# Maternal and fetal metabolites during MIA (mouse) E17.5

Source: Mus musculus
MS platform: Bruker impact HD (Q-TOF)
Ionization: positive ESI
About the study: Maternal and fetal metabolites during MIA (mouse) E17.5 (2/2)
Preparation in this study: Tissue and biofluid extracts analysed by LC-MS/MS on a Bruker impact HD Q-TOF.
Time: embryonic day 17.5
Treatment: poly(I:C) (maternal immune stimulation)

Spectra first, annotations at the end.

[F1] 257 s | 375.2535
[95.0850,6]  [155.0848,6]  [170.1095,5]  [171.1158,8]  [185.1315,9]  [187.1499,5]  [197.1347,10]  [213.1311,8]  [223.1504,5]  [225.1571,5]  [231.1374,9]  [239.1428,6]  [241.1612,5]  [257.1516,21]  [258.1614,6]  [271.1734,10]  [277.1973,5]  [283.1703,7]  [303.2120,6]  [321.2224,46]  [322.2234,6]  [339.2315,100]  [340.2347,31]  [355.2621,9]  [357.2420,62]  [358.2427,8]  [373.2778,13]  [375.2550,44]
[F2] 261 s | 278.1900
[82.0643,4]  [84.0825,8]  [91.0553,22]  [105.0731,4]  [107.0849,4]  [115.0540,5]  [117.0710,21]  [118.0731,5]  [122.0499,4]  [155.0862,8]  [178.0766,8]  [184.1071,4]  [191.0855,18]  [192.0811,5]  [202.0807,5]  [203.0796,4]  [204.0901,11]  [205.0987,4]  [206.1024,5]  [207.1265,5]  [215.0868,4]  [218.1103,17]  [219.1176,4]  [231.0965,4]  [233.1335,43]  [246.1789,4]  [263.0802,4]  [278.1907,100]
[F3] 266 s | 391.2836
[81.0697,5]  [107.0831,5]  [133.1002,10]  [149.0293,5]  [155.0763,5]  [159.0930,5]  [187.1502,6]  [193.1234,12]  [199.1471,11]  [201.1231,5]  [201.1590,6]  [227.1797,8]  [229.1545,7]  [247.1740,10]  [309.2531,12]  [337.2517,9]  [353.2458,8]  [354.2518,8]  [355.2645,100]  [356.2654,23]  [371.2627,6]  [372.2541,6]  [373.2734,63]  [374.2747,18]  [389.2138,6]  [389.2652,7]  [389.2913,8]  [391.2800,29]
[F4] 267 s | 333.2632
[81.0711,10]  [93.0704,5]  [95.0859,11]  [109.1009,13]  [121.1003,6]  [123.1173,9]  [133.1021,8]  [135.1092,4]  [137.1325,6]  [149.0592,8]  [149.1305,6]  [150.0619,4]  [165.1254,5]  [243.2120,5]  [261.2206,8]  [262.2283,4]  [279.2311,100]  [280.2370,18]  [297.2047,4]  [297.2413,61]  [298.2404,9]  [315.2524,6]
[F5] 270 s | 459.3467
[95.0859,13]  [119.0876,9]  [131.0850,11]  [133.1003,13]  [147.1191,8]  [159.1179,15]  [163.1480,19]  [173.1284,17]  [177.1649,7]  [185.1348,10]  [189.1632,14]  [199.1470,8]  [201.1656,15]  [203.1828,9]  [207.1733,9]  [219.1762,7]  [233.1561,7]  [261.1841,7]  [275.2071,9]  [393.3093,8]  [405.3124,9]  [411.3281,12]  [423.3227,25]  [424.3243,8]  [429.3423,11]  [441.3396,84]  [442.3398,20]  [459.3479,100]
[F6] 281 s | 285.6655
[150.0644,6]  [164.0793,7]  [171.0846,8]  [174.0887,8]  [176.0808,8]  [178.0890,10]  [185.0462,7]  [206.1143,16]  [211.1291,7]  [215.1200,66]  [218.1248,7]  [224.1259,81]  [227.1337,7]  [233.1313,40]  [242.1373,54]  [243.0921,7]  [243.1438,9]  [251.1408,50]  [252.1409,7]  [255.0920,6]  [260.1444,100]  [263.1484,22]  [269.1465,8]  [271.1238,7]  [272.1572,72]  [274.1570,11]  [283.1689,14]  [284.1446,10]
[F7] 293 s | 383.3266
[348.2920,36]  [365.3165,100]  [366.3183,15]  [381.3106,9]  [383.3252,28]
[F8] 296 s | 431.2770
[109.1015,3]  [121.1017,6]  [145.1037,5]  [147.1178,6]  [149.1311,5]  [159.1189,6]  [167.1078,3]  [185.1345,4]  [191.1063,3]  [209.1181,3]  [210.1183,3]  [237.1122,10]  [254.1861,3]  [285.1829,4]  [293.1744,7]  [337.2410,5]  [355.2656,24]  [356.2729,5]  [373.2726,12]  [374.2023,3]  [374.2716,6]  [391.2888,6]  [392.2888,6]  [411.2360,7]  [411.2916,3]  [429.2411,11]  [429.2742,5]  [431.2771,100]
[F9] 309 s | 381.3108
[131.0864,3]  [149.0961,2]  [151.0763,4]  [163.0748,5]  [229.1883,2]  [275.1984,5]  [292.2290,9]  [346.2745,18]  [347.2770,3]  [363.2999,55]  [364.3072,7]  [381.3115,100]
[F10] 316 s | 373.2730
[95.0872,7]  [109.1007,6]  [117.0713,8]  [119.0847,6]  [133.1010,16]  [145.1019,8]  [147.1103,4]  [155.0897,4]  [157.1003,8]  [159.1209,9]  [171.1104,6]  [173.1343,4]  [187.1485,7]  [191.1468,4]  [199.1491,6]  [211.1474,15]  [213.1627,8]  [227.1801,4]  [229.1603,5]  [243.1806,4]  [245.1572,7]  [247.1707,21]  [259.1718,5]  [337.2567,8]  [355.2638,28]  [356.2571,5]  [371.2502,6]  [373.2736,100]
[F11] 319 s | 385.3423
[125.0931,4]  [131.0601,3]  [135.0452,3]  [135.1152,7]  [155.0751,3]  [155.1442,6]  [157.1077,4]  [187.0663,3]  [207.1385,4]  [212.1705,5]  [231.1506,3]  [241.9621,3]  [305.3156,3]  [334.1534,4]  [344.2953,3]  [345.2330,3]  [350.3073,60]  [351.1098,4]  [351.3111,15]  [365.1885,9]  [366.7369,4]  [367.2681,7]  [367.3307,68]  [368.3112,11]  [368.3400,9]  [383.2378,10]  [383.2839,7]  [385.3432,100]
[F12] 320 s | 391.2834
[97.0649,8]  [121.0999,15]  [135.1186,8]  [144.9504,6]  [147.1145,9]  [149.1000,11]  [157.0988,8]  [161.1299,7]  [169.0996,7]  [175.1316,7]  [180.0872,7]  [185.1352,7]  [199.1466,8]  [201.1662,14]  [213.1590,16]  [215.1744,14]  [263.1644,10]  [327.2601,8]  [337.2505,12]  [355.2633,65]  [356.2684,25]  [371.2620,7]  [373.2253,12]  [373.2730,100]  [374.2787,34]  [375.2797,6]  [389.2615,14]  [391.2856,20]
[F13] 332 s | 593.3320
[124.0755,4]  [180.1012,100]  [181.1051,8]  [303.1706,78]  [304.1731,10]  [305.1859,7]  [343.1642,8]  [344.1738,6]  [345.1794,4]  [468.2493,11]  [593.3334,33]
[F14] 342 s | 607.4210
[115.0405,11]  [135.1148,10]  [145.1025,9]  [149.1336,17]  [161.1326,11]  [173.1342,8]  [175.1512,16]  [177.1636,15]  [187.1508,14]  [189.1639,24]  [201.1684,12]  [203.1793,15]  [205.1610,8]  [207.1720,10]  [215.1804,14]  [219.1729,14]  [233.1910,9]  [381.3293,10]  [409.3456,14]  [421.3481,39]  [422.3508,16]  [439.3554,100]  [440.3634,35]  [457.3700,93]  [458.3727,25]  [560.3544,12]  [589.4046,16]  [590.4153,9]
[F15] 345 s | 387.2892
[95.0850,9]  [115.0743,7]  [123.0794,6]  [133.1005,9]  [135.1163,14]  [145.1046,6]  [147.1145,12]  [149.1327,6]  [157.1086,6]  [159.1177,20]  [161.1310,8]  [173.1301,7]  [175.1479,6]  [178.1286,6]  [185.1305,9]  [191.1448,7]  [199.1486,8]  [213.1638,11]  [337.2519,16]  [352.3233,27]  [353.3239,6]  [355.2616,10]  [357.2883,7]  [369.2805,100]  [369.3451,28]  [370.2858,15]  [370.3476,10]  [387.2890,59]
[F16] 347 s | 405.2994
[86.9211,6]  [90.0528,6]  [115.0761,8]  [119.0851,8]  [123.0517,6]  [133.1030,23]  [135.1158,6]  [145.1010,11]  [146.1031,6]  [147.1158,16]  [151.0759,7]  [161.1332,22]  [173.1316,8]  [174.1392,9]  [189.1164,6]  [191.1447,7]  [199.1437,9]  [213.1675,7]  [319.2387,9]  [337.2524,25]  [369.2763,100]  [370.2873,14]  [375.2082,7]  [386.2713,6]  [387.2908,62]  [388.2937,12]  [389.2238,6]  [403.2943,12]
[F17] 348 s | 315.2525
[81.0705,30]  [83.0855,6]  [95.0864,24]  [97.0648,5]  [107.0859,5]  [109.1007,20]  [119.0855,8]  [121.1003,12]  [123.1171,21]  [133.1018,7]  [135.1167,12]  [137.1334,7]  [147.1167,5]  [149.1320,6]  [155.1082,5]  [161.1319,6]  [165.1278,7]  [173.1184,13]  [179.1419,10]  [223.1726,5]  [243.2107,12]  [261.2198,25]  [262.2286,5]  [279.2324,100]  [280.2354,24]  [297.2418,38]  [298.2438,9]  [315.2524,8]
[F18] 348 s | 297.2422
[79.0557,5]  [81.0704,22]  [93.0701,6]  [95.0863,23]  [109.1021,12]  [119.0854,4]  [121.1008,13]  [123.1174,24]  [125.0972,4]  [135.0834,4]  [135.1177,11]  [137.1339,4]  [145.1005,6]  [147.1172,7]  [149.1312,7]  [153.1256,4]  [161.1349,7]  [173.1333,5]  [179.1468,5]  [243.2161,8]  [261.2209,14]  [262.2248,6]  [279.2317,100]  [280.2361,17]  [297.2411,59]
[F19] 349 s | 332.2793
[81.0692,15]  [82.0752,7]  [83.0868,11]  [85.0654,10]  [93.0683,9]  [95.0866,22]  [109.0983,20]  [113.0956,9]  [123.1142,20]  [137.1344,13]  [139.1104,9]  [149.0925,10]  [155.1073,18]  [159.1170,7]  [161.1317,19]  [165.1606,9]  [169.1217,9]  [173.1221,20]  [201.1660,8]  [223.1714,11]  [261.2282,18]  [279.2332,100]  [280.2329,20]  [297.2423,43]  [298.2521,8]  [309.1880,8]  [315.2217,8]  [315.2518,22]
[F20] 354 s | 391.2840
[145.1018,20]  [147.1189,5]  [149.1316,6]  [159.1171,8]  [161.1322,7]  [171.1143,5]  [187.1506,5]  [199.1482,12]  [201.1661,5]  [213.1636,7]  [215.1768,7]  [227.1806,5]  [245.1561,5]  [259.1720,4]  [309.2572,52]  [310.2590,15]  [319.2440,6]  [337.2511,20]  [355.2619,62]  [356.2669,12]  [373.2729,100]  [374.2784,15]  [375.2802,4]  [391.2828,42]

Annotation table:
F1 (375.2535): Ion formula C23H35O4+; adduct and structure open.
Peak assignments: m/z 375.2550 C23H35O4+ precursor | m/z 357.2420 C23H33O3+ | m/z 339.2315 C23H31O2+ | m/z 321.2224 C23H29O+ | m/z 303.2120 C23H27+ | m/z 277.1973 C21H25+ | m/z 231.1374 C15H19O2+ | m/z 185.1315 C14H17+ | m/z 171.1158 C13H15+ | m/z 155.0848 C12H11+ | m/z 95.0850 C7H11+
Possible structures for C23H34O4 [M+H]+ (probability): Digitoxigenin, CC12CCC(O)CC1CCC1C2CCC2(C)C(C3=CC(=O)OC3)CCC12O 0.05 | CC12CCC(O)CC1CCC1C2CC(O)C2(C)C(C3=CC(=O)OC3)CCC12 0.04 | CC12CCC(O)CC1CCC1(O)C2CCC2(C)C(C3=CC(=O)OC3)CCC21 0.04 | CC(CC(=O)O)C1CCC2C3C(=O)CC4CC(=O)CCC4(C)C3CCC12C 0.04 | Calcitroate, C=C1C(=CC=C2CCCC3(C)C2CCC3C(C)CC(=O)O)CC(O)CC1O 0.04 | something else 0.79
F2 (278.1900): Ion formula C20H24N+; adduct and structure open. Class: Dibenzocycloheptenes.
Peak assignments: m/z 278.1907 C20H24N+ precursor | m/z 233.1335 C18H17+ | m/z 219.1176 C17H15+ | m/z 192.0811 C14H10N+ | m/z 191.0855 C15H11+ | m/z 155.0862 C12H11+ | m/z 117.0710 C9H9+ | m/z 115.0540 C9H7+ | m/z 107.0849 C8H11+ | m/z 91.0553 C7H7+ | m/z 82.0643 C5H8N+
F3 (391.2836): Ion formula C24H39O4+; adduct and structure open. Class: Steroids and steroid derivatives.
Peak assignments: m/z 391.2800 C24H39O4+ precursor | m/z 373.2734 C24H37O3+ | m/z 355.2645 C24H35O2+ | m/z 337.2517 C24H33O+ | m/z 227.1797 C17H23+ | m/z 199.1471 C15H19+ | m/z 193.1234 C12H17O2+ | m/z 133.1002 C10H13+ | m/z 81.0697 C6H9+
Possible structures for C24H38O4 [M+H]+ (probability): 3a,7k-chenodeoxy-cholic-acid, CC(CCC(=O)O)C1CCC2C3C(=O)CC4CC(O)CCC4(C)C3CCC12C 0.07 | 7alpha-hydroxy-3-oxo-5beta-cholan-24-oate, CC(CCC(=O)O)C1CCC2C3C(O)CC4CC(=O)CCC4(C)C3CCC12C 0.03 | something else 0.90
F4 (333.2632): Likely formula C18H36O5 ([M+H]+, ion C18H37O5+). Class: Fatty Acyls.
Peak assignments: m/z 315.2524 C18H35O4+ | m/z 297.2413 C18H33O3+ | m/z 279.2311 C18H31O2+ | m/z 261.2206 C18H29O+ | m/z 243.2120 C18H27+ | m/z 137.1325 C10H17+ | m/z 133.1021 C10H13+ | m/z 123.1173 C9H15+ | m/z 121.1003 C9H13+ | m/z 109.1009 C8H13+ | m/z 95.0859 C7H11+ | m/z 93.0704 C7H9+ | m/z 81.0711 C6H9+
F5 (459.3467): Ion formula C29H47O4+; adduct and structure open.
Peak assignments: m/z 459.3479 C29H47O4+ precursor | m/z 441.3396 C29H45O3+ | m/z 423.3227 C29H43O2+ | m/z 411.3281 C28H43O2+ | m/z 405.3124 C29H41O+ | m/z 261.1841 C17H25O2+ | m/z 219.1762 C15H23O+ | m/z 207.1733 C14H23O+ | m/z 201.1656 C15H21+ | m/z 199.1470 C15H19+ | m/z 189.1632 C14H21+ | m/z 177.1649 C13H21+ | m/z 163.1480 C12H19+ | m/z 159.1179 C12H15+ | m/z 133.1003 C10H13+ | m/z 131.0850 C10H11+ | m/z 95.0859 C7H11+
F6 (285.6655): Not annotated.
F7 (383.3266): Likely formula C22H42N2O3 ([M+H]+, ion C22H43N2O3+).
Peak assignments: m/z 383.3252 C22H43N2O3+ precursor | m/z 365.3165 C22H41N2O2+ | m/z 348.2920 C22H38NO2+
F8 (431.2770): Ion formula C24H40NaO5+; adduct and structure open.
Peak assignments: m/z 431.2771 C24H40NaO5+ precursor | m/z 355.2656 C24H35O2+ | m/z 285.1829 C17H26NaO2+ | m/z 237.1122 C13H17O4+ | m/z 209.1181 C12H17O3+ | m/z 191.1063 C12H15O2+ | m/z 167.1078 C10H15O2+ | m/z 147.1178 C11H15+ | m/z 121.1017 C9H13+ | m/z 109.1015 C8H13+
F9 (381.3108): Tentative composition C22H41N2O3+.
Peak assignments: m/z 381.3115 C22H41N2O3+ precursor | m/z 363.2999 C22H39N2O2+ | m/z 346.2745 C22H36NO2+ | m/z 292.2290 C18H30NO2+ | m/z 163.0748 C10H11O2+ | m/z 151.0763 C9H11O2+ | m/z 149.0961 C10H13O+ | m/z 131.0864 C10H11+
F10 (373.2730): Ion formula C24H37O3+; adduct and structure open. Class: Steroids and steroid derivatives.
Peak assignments: m/z 373.2736 C24H37O3+ precursor | m/z 355.2638 C24H35O2+ | m/z 247.1707 C16H23O2+ | m/z 229.1603 C16H21O+ | m/z 227.1801 C17H23+ | m/z 213.1627 C16H21+ | m/z 211.1474 C16H19+ | m/z 199.1491 C15H19+ | m/z 187.1485 C14H19+ | m/z 157.1003 C12H13+ | m/z 145.1019 C11H13+ | m/z 133.1010 C10H13+ | m/z 119.0847 C9H11+ | m/z 117.0713 C9H9+ | m/z 109.1007 C8H13+
F11 (385.3423): Ion formula C22H45N2O3+; adduct and structure open.
Peak assignments: m/z 385.3432 C22H45N2O3+ precursor | m/z 367.3307 C22H43N2O2+ | m/z 350.3073 C22H40NO2+ | m/z 207.1385 C13H19O2+ | m/z 155.1442 C10H19O+ | m/z 135.0452 C8H7O2+
F12 (391.2834): Ion formula C24H39O4+; adduct and structure open. Class: Steroids and steroid derivatives.
Peak assignments: m/z 391.2856 C24H39O4+ precursor | m/z 373.2730 C24H37O3+ | m/z 355.2633 C24H35O2+ | m/z 337.2505 C24H33O+ | m/z 263.1644 C16H23O3+ | m/z 199.1466 C15H19+ | m/z 175.1316 C9H19O3+ | m/z 97.0649 C6H9O+
Possible structures for C24H38O4 [M+H]+ (probability): 3a,7k-chenodeoxy-cholic-acid, CC(CCC(=O)O)C1CCC2C3C(=O)CC4CC(O)CCC4(C)C3CCC12C 0.07 | 3beta-Hydroxy-11-oxo-5beta-cholan-24-oic Acid, CC(CCC(=O)O)C1CCC2C3CCC4CC(O)CCC4(C)C3C(=O)CC12C 0.04 | something else 0.89
F13 (593.3320): Likely formula C33H44N4O6 ([M+H]+, ion C33H45N4O6+). Class: Tetrapyrroles and derivatives.
Peak assignments: m/z 593.3334 C33H45N4O6+ precursor | m/z 468.2493 C26H34N3O5+ | m/z 305.1859 C17H25N2O3+ | m/z 303.1706 C17H23N2O3+ | m/z 180.1012 C10H14NO2+ | m/z 124.0755 C7H10NO+
Possible structures for C33H44N4O6 [M+H]+ (probability): Urobilinogen, CCC1=C(C)C(Cc2[nH]c(Cc3[nH]c(CC4NC(=O)C(C)=C4CC)c(C)c3CCC(=O)O)c(CCC(=O)O)c2C)NC1=O 0.57 | CCC1=C(C)C(Cc2[nH]c(Cc3[nH]c(CC4NC(=O)C(CC)=C4C)c(C)c3CCC(=O)O)c(CCC(=O)O)c2C)NC1=O 0.06 | something else 0.37
F14 (607.4210): Likely formula C35H58O8 ([M+H]+, ion C35H59O8+). Class: Prenol lipids.
Peak assignments: m/z 457.3700 C30H49O3+ | m/z 439.3554 C30H47O2+ | m/z 409.3456 C29H45O+ | m/z 233.1910 C16H25O+ | m/z 219.1729 C15H23O+ | m/z 215.1804 C16H23+ | m/z 203.1793 C15H23+ | m/z 189.1639 C14H21+ | m/z 177.1636 C13H21+ | m/z 161.1326 C12H17+ | m/z 149.1336 C11H17+ | m/z 145.1025 C11H13+
F15 (387.2892): Ion formula C25H39O3+; adduct and structure open. Class: Steroids and steroid derivatives.
Peak assignments: m/z 387.2890 C25H39O3+ precursor | m/z 369.2805 C25H37O2+ | m/z 355.2616 C24H35O2+ | m/z 337.2519 C24H33O+ | m/z 213.1638 C16H21+ | m/z 199.1486 C15H19+ | m/z 191.1448 C13H19O+ | m/z 175.1479 C13H19+ | m/z 159.1177 C12H15+ | m/z 149.1327 C11H17+ | m/z 135.1163 C10H15+ | m/z 133.1005 C10H13+ | m/z 123.0794 C8H11O+ | m/z 115.0743 C6H11O2+ | m/z 95.0850 C7H11+
F16 (405.2994): Ion formula C25H41O4+; adduct and structure open. Class: Steroids and steroid derivatives.
Peak assignments: m/z 387.2908 C25H39O3+ | m/z 369.2763 C25H37O2+ | m/z 337.2524 C24H33O+ | m/z 191.1447 C13H19O+ | m/z 173.1316 C13H17+ | m/z 161.1332 C12H17+ | m/z 151.0759 C9H11O2+ | m/z 147.1158 C11H15+ | m/z 145.1010 C11H13+ | m/z 135.1158 C10H15+ | m/z 119.0851 C9H11+ | m/z 115.0761 C6H11O2+
F17 (315.2525): Ion formula C18H35O4+; adduct and structure open. Co-elutes with F19, which gives this ion as a fragment: possibly formed in the source.
Peak assignments: m/z 315.2524 C18H35O4+ precursor | m/z 297.2418 C18H33O3+ | m/z 279.2324 C18H31O2+ | m/z 261.2198 C18H29O+ | m/z 243.2107 C18H27+ | m/z 173.1184 C9H17O3+ | m/z 165.1278 C11H17O+ | m/z 161.1319 C12H17+ | m/z 149.1320 C11H17+ | m/z 147.1167 C11H15+ | m/z 137.1334 C10H17+ | m/z 135.1167 C10H15+ | m/z 133.1018 C10H13+ | m/z 123.1171 C9H15+ | m/z 121.1003 C9H13+ | m/z 119.0855 C9H11+ | m/z 109.1007 C8H13+ | m/z 107.0859 C8H11+ | m/z 97.0648 C6H9O+ | m/z 95.0864 C7H11+ | m/z 83.0855 C6H11+ | m/z 81.0705 C6H9+
F18 (297.2422): Ion formula C18H33O3+; adduct and structure open. Possibly formed in the source. Possibly an in-source product of F17.
Peak assignments: m/z 297.2411 C18H33O3+ precursor | m/z 279.2317 C18H31O2+ | m/z 261.2209 C18H29O+ | m/z 147.1172 C11H15+ | m/z 145.1005 C11H13+ | m/z 137.1339 C10H17+ | m/z 135.1177 C10H15+ | m/z 125.0972 C8H13O+ | m/z 123.1174 C9H15+ | m/z 121.1008 C9H13+ | m/z 119.0854 C9H11+ | m/z 109.1021 C8H13+ | m/z 95.0863 C7H11+ | m/z 93.0701 C7H9+ | m/z 81.0704 C6H9+ | m/z 79.0557 C6H7+
F19 (332.2793): Likely formula C18H34O4 ([M+NH4]+, ion C18H38NO4+).
Peak assignments: m/z 315.2518 C18H35O4+ | m/z 297.2423 C18H33O3+ | m/z 279.2332 C18H31O2+ | m/z 169.1217 C10H17O2+ | m/z 161.1317 C12H17+ | m/z 159.1170 C12H15+ | m/z 155.1073 C9H15O2+ | m/z 113.0956 C7H13O+ | m/z 95.0866 C7H11+ | m/z 85.0654 C5H9O+ | m/z 83.0868 C6H11+ | m/z 81.0692 C6H9+
F20 (391.2840): Tentative: 12-Ketolithocholic acid (C24H38O4, [M+H]+), CC(CCC(=O)O)C1CCC2C3CCC4CC(O)CCC4(C)C3CC(=O)C12C, or a close isomer. Class: Steroids and steroid derivatives.
Peak assignments: m/z 391.2828 C24H39O4+ precursor | m/z 373.2729 C24H37O3+ | m/z 355.2619 C24H35O2+ | m/z 337.2511 C24H33O+ | m/z 319.2440 C24H31+ | m/z 309.2572 C23H33+ | m/z 227.1806 C17H23+ | m/z 213.1636 C16H21+ | m/z 199.1482 C15H19+ | m/z 161.1322 C12H17+ | m/z 159.1171 C12H15+ | m/z 149.1316 C11H17+ | m/z 145.1018 C11H13+
